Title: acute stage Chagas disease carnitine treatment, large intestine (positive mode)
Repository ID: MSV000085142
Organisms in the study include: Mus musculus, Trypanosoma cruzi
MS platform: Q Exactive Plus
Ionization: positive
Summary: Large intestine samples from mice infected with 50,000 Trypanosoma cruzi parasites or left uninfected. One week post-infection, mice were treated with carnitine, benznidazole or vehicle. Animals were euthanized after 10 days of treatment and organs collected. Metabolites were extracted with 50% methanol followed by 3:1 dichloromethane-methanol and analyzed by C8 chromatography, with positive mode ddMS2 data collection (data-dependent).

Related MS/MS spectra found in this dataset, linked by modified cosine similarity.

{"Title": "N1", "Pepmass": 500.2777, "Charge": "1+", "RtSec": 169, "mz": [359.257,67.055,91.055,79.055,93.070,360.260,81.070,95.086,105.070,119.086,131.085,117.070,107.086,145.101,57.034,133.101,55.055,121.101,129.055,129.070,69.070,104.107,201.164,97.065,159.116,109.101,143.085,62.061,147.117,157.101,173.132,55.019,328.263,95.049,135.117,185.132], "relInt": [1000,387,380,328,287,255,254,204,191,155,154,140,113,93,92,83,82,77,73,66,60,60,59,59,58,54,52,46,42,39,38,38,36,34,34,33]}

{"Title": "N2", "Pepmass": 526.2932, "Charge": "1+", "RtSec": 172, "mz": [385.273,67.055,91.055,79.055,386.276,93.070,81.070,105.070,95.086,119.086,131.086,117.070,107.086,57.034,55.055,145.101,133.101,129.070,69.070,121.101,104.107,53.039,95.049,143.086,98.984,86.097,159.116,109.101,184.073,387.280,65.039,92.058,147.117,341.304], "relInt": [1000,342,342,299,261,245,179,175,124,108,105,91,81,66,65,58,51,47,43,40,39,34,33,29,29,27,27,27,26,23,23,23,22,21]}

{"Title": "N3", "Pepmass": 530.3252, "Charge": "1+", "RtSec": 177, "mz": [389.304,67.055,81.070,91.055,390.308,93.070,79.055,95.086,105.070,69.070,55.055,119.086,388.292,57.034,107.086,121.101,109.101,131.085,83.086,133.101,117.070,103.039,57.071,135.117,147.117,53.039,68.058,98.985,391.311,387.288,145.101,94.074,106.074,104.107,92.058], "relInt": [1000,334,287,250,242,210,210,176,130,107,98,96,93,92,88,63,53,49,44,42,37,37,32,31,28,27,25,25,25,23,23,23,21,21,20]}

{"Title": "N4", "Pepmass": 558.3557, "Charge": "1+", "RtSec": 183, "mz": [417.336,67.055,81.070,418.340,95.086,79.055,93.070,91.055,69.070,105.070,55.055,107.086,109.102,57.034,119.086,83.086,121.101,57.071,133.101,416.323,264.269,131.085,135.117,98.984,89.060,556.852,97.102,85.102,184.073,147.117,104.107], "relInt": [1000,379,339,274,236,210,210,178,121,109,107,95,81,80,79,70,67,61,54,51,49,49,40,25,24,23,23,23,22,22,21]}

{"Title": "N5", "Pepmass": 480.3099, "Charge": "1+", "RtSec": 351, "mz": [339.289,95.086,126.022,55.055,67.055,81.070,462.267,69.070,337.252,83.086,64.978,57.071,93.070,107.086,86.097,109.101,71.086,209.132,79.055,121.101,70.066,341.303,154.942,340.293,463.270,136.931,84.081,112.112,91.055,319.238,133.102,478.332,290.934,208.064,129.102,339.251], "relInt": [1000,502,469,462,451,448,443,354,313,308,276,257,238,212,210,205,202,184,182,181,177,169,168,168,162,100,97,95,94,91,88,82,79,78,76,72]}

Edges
N1 to N2: +26.016, +C2H2
N2 to N3: +4.032, +H4
N2 to N4: +32.062, +C2H8
N5 to N4: +78.046, +C6H6

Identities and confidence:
N2: Fragments are those of a lysophosphatidylethanolamine. Mass fits LPE 22:6, C27H44NO7P, as [M+H]+.
N1: Level 3: LPE 20:5 | C25H42NO7P | [M+H]+.
N3: lysophosphatidylethanolamine; LPE 22:4; C27H48NO7P; [M+H]+.
N4: LPE 24:4, C29H52NO7P, [M+H]+; lysophosphatidylethanolamine by its class-specific fragments.
N5: [M+H]+ of LPE 18:1, C23H46NO7P (rule-based lipid annotation).
